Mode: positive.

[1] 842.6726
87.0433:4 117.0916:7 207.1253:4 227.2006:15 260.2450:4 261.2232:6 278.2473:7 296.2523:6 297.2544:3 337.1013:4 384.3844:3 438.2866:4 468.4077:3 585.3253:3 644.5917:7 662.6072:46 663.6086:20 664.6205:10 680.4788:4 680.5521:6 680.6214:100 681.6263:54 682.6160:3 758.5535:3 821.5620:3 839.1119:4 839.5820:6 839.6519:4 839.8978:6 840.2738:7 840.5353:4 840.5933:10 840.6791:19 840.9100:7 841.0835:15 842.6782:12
C48H92NO10+; most likely C48H91NO10 as [M+H]+. No structure assigned. (p = 0.92). Retention 9.4 min.
Peak assignments: m/z 842.6782 C48H92NO10+ precursor; m/z 680.6214 C42H82NO5+ (C6H10O5 lost); m/z 664.6205 C42H82NO4+ (C6H10O6 lost); m/z 662.6072 C42H80NO4+ (C6H12O6 lost); m/z 278.2473 C18H32NO+; m/z 227.2006 C14H27O2+; m/z 117.0916 C6H13O2+

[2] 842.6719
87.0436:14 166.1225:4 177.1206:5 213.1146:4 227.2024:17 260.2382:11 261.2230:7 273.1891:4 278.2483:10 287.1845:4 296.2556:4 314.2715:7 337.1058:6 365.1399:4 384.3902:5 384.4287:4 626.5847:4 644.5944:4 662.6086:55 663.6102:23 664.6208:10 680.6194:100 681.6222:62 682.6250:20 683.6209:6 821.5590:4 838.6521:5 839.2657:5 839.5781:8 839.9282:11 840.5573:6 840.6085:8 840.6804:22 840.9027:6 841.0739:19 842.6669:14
C48H92NO10+; most likely C48H91NO10 as [M+H]+. No structure assigned. (p = 0.92). Retention 9.4 min.
Peak assignments: m/z 842.6669 C48H92NO10+ precursor; m/z 680.6194 C42H82NO5+ (C6H10O5 lost); m/z 664.6208 C42H82NO4+ (C6H10O6 lost); m/z 662.6086 C42H80NO4+ (C6H12O6 lost); m/z 287.1845 C15H27O5+; m/z 278.2483 C18H32NO+; m/z 260.2382 C18H30N+; m/z 166.1225 C10H16NO+; m/z 87.0436 C4H7O2+

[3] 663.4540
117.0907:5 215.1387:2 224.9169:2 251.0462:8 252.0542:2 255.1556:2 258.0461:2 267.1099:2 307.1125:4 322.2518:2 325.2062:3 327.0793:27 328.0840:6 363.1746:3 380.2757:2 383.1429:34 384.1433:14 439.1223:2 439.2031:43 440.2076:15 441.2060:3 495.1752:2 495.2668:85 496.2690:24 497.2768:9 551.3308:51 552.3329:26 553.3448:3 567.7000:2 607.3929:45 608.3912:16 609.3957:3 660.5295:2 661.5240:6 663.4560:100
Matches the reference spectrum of Tris(2,4-di-tert-butylphenyl)phosphate. Formula C42H63O4P, ion [M+H]+, structure O=P(Oc1ccc(C(C)(C)C)cc1C(C)(C)C)(Oc1ccc(C(C)(C)C)cc1C(C)(C)C)Oc1ccc(C(C)(C)C)cc1C(C)(C)C. Compound class: Organic acids and derivatives / Organic phosphoric acids and derivatives. Retention 10.3 min.
Peak assignments: m/z 663.4560 C42H64O4P+ precursor; m/z 607.3929 C38H56O4P+ (C4H8 lost); m/z 552.3329 C34H49O4P+•; m/z 551.3308 C34H48O4P+ (C8H16 lost); m/z 495.2668 C30H40O4P+ (C12H24 lost); m/z 439.2031 C26H32O4P+

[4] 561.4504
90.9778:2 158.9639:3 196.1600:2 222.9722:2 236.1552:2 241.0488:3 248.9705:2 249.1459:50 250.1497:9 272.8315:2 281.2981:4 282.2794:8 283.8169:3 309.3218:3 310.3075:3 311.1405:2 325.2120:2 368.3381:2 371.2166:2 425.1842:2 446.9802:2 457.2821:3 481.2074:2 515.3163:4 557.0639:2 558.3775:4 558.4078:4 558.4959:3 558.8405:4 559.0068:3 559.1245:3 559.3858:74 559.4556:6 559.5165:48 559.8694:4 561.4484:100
No confident match or formula. Retention 10.0 min.

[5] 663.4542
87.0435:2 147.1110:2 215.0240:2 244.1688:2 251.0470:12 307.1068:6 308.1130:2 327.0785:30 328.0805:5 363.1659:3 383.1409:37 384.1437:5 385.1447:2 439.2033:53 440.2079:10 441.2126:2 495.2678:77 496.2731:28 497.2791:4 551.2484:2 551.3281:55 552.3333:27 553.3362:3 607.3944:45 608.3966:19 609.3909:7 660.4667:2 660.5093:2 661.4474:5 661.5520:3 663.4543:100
[M+H]+, C42H63O4P, CC(C)(C)c1ccc(OP(=O)(Oc2ccc(C(C)(C)C)cc2C(C)(C)C)Oc2ccc(C(C)(C)C)cc2C(C)(C)C)c(C(C)(C)C)c1, Tris(2,4-di-tert-butylphenyl)phosphate [level 2]. Compound class: Organic acids and derivatives > Organic phosphoric acids and derivatives. Retention 10.3 min.
Peak assignments: m/z 663.4543 C42H64O4P+ precursor; m/z 551.3281 C34H48O4P+ (C8H16 lost); m/z 495.2678 C30H40O4P+ (C12H24 lost); m/z 439.2033 C26H32O4P+; m/z 383.1409 C22H24O4P+

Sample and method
Organism: Homo sapiens
Acquired on: maXis
Preparation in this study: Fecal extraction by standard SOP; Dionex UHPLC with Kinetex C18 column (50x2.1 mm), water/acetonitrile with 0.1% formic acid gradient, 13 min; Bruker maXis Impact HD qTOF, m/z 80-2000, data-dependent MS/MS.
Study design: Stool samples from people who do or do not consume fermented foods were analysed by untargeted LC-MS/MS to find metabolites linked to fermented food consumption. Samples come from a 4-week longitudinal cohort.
Material: feces
Title: Danone fermentation study
